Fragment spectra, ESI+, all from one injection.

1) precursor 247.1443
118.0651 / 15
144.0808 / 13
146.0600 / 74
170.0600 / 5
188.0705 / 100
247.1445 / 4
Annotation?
Composition C14H19N2O2+; not identified further. Estimated probability 1.00. RT 0.9 min.
Peaks:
118.0651: C8H8N+ (C6H11NO2 lost)
144.0808: C10H10N+ (C4H9NO2 lost)
146.0600: C9H8NO+ (C5H11NO lost)
170.0600: C11H8NO+ (C3H11NO lost)
188.0705: C11H10NO2+ (C3H9N lost)
247.1445: precursor

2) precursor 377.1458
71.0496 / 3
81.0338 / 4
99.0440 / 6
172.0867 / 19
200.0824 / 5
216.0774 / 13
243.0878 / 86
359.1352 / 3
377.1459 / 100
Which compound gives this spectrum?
[M+H]+, C17H20N4O6, Cc1cc2nc3c(=O)[nH]c(=O)nc-3n(CC(O)C(O)C(O)CO)c2cc1C, Riboflavin [level 2]. RT 0.9 min.
Peaks:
71.0496: C4H7O+
81.0338: C5H5O+
99.0440: C5H7O2+
172.0867: C10H10N3+
200.0824: C11H10N3O+ (C6H11NO5 lost)
216.0774: C11H10N3O2+ (C6H11NO4 lost)
243.0878: C12H11N4O2+ (C5H10O4 lost)
359.1352: C17H19N4O5+ (H2O lost)
377.1459: precursor

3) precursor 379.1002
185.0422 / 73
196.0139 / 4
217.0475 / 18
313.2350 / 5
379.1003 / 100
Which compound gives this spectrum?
C16H20NaO9+; most likely C16H20O9 as [M+Na]+. No structure assigned. Estimated probability 0.91. RT 0.9 min.
Peaks:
185.0422: C6H10NaO5+ (C10H10O4 lost)
217.0475: C10H10NaO4+ (C6H10O5 lost)
379.1003: precursor
Candidates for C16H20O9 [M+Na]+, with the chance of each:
COc1cc(C=CC(=O)O)ccc1OC1OC(CO)C(O)C(O)C1O, p=30%
COc1ccc(C=CC(=O)O)cc1OC1OC(CO)C(O)C(O)C1O, p=12%
COc1ccc(C=CC(=O)O)c(OC2OC(CO)C(O)C(O)C2O)c1, p=10%
Feruloyl Hexoside, COc1cc(C=CC(=O)OC2OC(CO)C(O)C(O)C2O)ccc1O, p=10%
not listed, p=38%

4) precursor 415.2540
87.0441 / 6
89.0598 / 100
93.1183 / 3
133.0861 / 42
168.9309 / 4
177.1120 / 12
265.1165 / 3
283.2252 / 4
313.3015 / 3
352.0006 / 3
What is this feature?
Best structure, with high confidence: Nonaethylene glycol, OCCOCCOCCOCCOCCOCCOCCOCCOCCO (C18H38O10, [M+H]+). Estimated probability 0.91. RT 1.0 min.
Peaks:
87.0441: C4H7O2+
89.0598: C4H9O2+
133.0861: C6H13O3+
177.1120: C8H17O4+
Candidates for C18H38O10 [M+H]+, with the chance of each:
Nonaethylene glycol, OCCOCCOCCOCCOCCOCCOCCOCCOCCO, p=91%
not listed, p=9%

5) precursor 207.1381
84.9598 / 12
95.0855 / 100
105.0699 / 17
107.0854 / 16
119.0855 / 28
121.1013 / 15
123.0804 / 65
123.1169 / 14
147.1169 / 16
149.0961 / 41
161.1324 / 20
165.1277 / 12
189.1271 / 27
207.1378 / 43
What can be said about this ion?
Composition C13H19O2+; not identified further. Estimated probability 1.00. RT 1.0 min.
Peaks:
95.0855: C7H11+ (C6H8O2 lost)
105.0699: C8H9+ (C5H10O2 lost)
107.0854: C8H11+ (C5H8O2 lost)
119.0855: C9H11+ (C4H8O2 lost)
123.0804: C8H11O+ (C5H8O lost)
123.1169: C9H15+ (C4H4O2 lost)
147.1169: C11H15+ (C2H4O2 lost)
149.0961: C10H13O+ (C3H6O lost)
161.1324: C12H17+ (CH2O2 lost)
165.1277: C11H17O+ (C2H2O lost)
189.1271: C13H17O+ (H2O lost)
207.1378: precursor
Candidates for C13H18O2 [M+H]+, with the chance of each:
4-Oxo-b-ionone, CC(=O)C=CC1=C(C)C(=O)CCC1(C)C, p=8%
3,5,5-trimethyl-4-[(E)-3-oxobut-1-enyl]cyclohex-2-en-1-one, CC(=O)C=CC1C(C)=CC(=O)CC1(C)C, p=5%
not listed, p=87%

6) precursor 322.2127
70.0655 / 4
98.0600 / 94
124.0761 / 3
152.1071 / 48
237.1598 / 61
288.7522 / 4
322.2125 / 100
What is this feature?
C17H28N3O3+; most likely C17H27N3O3 as [M+H]+. No structure assigned. Estimated probability 0.73. RT 1.0 min.
Peaks:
70.0655: C4H8N+
98.0600: C5H8NO+
152.1071: C9H14NO+ (C8H14N2O2 lost)
237.1598: C13H21N2O2+ (C4H7NO lost)
322.2125: precursor

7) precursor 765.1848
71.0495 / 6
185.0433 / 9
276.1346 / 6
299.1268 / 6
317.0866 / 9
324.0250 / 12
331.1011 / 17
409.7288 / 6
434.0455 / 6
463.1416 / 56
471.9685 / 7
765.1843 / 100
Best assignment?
quercetin 3-(2G-xylosylrutinoside), CC1OC(OCC2OC(Oc3c(-c4ccc(O)c(O)c4)oc4cc(O)cc(O)c4c3=O)C(OC3OCC(O)C(O)C3O)C(O)C2O)C(O)C(O)C1O or a close isomer (C32H38O20, [M+Na]+). Class: Flavonoids. Estimated probability 0.94. RT 1.1 min.
Peaks:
71.0495: C4H7O+
317.0866: C13H17O9+
324.0250: C15H9NaO7+•
331.1011: C12H20NaO9+
434.0455: C17H15NaO12+•
463.1416: C17H28NaO13+
765.1843: precursor
Candidates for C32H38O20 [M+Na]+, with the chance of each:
CC1OC(OCC2OC(Oc3c(-c4ccc(O)c(O)c4)oc4cc(O)cc(O)c4c3=O)C(OC3OCC(O)(CO)C3O)C(O)C2O)C(O)C(O)C1O, p=15%
CC1OC(OCC2OC(Oc3c(-c4ccc(O)c(O)c4)oc4cc(O)cc(O)c4c3=O)C(O)C(OC3OCC(O)(CO)C3O)C2O)C(O)C(O)C1O, p=12%
quercetin 3-(2G-xylosylrutinoside), CC1OC(OCC2OC(Oc3c(-c4ccc(O)c(O)c4)oc4cc(O)cc(O)c4c3=O)C(OC3OCC(O)C(O)C3O)C(O)C2O)C(O)C(O)C1O, p=7%
not listed, p=66%

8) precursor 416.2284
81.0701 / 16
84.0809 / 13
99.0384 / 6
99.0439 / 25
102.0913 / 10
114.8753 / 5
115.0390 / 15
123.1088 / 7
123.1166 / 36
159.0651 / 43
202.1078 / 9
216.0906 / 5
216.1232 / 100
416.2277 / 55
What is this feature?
C20H34NO8+; most likely C20H33NO8 as [M+H]+. No structure assigned. Estimated probability 0.96. RT 1.1 min.
Peaks:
81.0701: C6H9+
84.0809: C5H10N+
99.0439: C5H7O2+
102.0913: C5H12NO+
115.0390: C5H7O3+
123.1166: C9H15+
159.0651: C7H11O4+
202.1078: C9H16NO4+
216.1232: C10H18NO4+
416.2277: precursor
Candidates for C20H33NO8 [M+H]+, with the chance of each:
COC(=O)CCC(=O)OCCN1C(C)(C)CC(OC(=O)CCC(=O)O)CC1(C)C (in silico), p=18%
not listed, p=82%

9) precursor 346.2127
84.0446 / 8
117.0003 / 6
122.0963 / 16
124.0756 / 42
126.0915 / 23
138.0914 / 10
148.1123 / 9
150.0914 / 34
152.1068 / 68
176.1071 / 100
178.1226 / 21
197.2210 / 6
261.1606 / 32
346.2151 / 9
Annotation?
Tentative composition C19H28N3O3+. Estimated probability 0.60. RT 1.2 min.
Peaks:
84.0446: C4H6NO+
122.0963: C8H12N+
124.0756: C7H10NO+
126.0915: C7H12NO+
138.0914: C8H12NO+
148.1123: C10H14N+ (C9H14N2O3 lost)
150.0914: C9H12NO+ (C10H16N2O2 lost)
152.1068: C9H14NO+ (C10H14N2O2 lost)
176.1071: C11H14NO+ (C8H14N2O2 lost)
178.1226: C11H16NO+ (C8H12N2O2 lost)
261.1606: C15H21N2O2+ (C4H7NO lost)
346.2151: precursor

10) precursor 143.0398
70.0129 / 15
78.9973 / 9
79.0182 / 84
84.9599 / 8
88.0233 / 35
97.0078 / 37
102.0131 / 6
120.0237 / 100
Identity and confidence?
No annotation. RT 1.2 min.

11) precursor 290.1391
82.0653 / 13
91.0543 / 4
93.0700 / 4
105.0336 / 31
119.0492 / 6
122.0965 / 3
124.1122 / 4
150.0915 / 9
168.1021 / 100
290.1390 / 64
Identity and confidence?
C16H19NO4, seen as [M+H]+. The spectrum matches Benzoylecgonine, C1(C(=O)O)C(OC(=O)c2ccccc2)CC2CCC1N2C (MSI level 2). RT 1.2 min.
Peaks:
82.0653: C5H8N+
91.0543: C7H7+ (C9H13NO4 lost)
93.0700: C7H9+ (C9H11NO4 lost)
105.0336: C7H5O+ benzoyl
119.0492: C8H7O+ (C8H13NO3 lost)
122.0965: C8H12N+ (C8H8O4 lost)
124.1122: C8H14N+ (C8H6O4 lost)
150.0915: C9H12NO+ (C7H8O3 lost)
168.1021: C9H14NO2+ (C7H6O2 lost)
290.1390: precursor

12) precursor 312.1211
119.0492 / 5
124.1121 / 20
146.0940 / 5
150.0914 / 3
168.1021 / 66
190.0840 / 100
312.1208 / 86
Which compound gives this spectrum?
Best structure, with high confidence: Benzoylecgonine, CN1C2CCC1C(C(=O)O)C(OC(=O)c1ccccc1)C2 (C16H19NO4, [M+Na]+). Class: Benzene and substituted derivatives. Estimated probability 0.92. RT 1.2 min.
Peaks:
119.0492: C8H7O+ (C8H12NNaO3 lost)
124.1121: C8H14N+ (C8H5NaO4 lost)
146.0940: C8H13NNa+ (C8H6O4 lost)
168.1021: C9H14NO2+ (C7H5NaO2 lost)
190.0840: C9H13NNaO2+ (C7H6O2 lost)
312.1208: precursor
Candidates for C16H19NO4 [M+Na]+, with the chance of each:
Benzoylecgonine, CN1C2CCC1C(C(=O)O)C(OC(=O)c1ccccc1)C2, p=92%
not listed, p=8%

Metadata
Listed for the study as a whole: Homo sapiens, Solanum lycopersicum
Mass spectrometer: Q Exactive
Extract: 70/30 methanol/water, SPE
Group: mixture percent fecal 1_fecal 2_tomato_serum: 0_0_75_25
Method: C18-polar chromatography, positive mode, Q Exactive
Material: mixture of extracts
Project: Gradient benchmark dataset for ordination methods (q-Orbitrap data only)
